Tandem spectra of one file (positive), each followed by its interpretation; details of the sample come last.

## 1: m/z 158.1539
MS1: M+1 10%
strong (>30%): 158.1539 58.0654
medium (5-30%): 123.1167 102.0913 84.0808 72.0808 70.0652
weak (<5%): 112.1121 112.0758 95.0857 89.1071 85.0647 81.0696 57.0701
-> Likely formula C9H19NO ([M+H]+, ion C9H20NO+). It comes off at 13.3 min. CE 40.
Possible structures for C9H19NO [M+H]+ (probability): 2,2,6,6-Tetramethyl-4-piperidinol, CC1(C)CC(O)CC(C)(C)N1 0.44; other 0.56
Peaks: m/z 158.1539 precursor; m/z 123.1167 C9H15+; m/z 112.1121 C7H14N+; m/z 102.0913 C5H12NO+; m/z 95.0857 C7H11+; m/z 85.0647 C5H9O+; m/z 84.0808 C5H10N+; m/z 81.0696 C6H9+; m/z 72.0808 C4H10N+; m/z 70.0652 C4H8N+; m/z 58.0654 C3H8N+

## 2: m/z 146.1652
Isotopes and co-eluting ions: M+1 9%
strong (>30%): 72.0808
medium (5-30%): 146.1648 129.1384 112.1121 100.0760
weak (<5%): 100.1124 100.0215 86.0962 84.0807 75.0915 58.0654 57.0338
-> [M+H]+, C7H19N3, NCCCCNCCCN, spermidine [level 2]. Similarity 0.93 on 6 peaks. It comes off at 13.3 min. CE 40.
Peaks: m/z 146.1648 precursor; m/z 129.1384 C7H17N2+; m/z 75.0915 C3H11N2+; m/z 72.0808 C4H10N+ (*CCCCN); m/z 58.0654 C3H8N+

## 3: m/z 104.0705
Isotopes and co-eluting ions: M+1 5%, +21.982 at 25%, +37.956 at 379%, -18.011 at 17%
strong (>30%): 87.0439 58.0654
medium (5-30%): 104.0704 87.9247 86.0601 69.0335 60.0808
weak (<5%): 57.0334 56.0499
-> The ion is C4H10NO2+. It comes off at 13.3 min. CE 40.
Peaks: m/z 104.0704 precursor; m/z 87.0439 C4H7O2+; m/z 86.0601 C4H8NO+; m/z 69.0335 C4H5O+; m/z 60.0808 C3H10N+; m/z 58.0654 C3H8N+; m/z 57.0334 C3H5O+; m/z 56.0499 C3H6N+

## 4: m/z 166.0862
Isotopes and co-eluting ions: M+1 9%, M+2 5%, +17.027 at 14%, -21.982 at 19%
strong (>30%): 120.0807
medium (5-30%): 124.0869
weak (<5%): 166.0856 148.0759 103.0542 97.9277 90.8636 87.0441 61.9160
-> Best structure, with high confidence: Phenylalanine, NC(Cc1ccccc1)C(=O)O (C9H11NO2, [M+H]+). It comes off at 13.4 min. CE 40.
Possible structures for C9H11NO2 [M+H]+ (probability): Phenylalanine, NC(Cc1ccccc1)C(=O)O 0.92; other 0.08
Peaks: m/z 166.0856 precursor; m/z 120.0807 C8H10N+ phenylalanine immonium; m/z 103.0542 C8H7+; m/z 87.0441 C4H7O2+

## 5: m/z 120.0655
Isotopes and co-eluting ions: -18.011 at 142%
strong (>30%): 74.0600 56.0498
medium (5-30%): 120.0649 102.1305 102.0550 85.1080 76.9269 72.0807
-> Likely formula C4H9NO3 ([M+H]+, ion C4H10NO3+). It comes off at 13.4 min. CE 40.
Possible structures for C4H9NO3 [M+H]+ (probability): threonine, CC(O)C(N)C(=O)O 0.16; other 0.84
Peaks: m/z 120.0649 precursor; m/z 102.0550 C4H8NO2+; m/z 74.0600 C3H8NO+; m/z 56.0498 C3H6N+

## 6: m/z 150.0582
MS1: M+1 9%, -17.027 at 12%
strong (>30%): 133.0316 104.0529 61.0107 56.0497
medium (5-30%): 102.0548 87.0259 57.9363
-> Neutral formula C5H11NO2S ([M+H]+); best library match Methionine, SMILES CSCCC(N)C(=O)O. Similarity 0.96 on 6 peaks. It comes off at 13.4 min. CE 40.
Peaks: m/z 133.0316 C5H9O2S+; m/z 104.0529 C4H10NS+; m/z 102.0548 C4H8NO2+; m/z 87.0259 C4H7S+; m/z 61.0107 C2H5S+; m/z 56.0497 C3H6N+

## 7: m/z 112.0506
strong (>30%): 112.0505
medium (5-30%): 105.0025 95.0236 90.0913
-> Likely formula C4H5N3O ([M+H]+, ion C4H6N3O+). It comes off at 13.5 min. CE 40.
Possible structures for C4H5N3O [M+H]+ (probability): Cytosine, N=c1ccnc(O)[nH]1 0.30; other 0.70
Peaks: m/z 112.0505 precursor; m/z 95.0236 C4H3N2O+

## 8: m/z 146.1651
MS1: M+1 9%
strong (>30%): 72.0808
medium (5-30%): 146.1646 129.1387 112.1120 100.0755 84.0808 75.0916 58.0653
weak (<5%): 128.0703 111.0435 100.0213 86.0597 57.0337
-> Putatively spermidine (C7H19N3, [M+H]+): NCCCCNCCCN Isomers are not excluded. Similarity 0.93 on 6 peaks. It comes off at 13.5 min. CE 40.
Peaks: m/z 146.1646 precursor; m/z 129.1387 C7H17N2+; m/z 75.0916 C3H11N2+; m/z 72.0808 C4H10N+ (*CCCCN); m/z 58.0653 C3H8N+

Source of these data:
Sample origin: Homo sapiens
Instrument: Thermo Q Exactive Plus Orbitrap
Run details: material: peripheral blood myeloid cells; clinical group: glioblastoma; treatment: PBMC; chromatography: HILIC; Water''s Xbridge amide (100 x 3mm, 3.5 um)
Project: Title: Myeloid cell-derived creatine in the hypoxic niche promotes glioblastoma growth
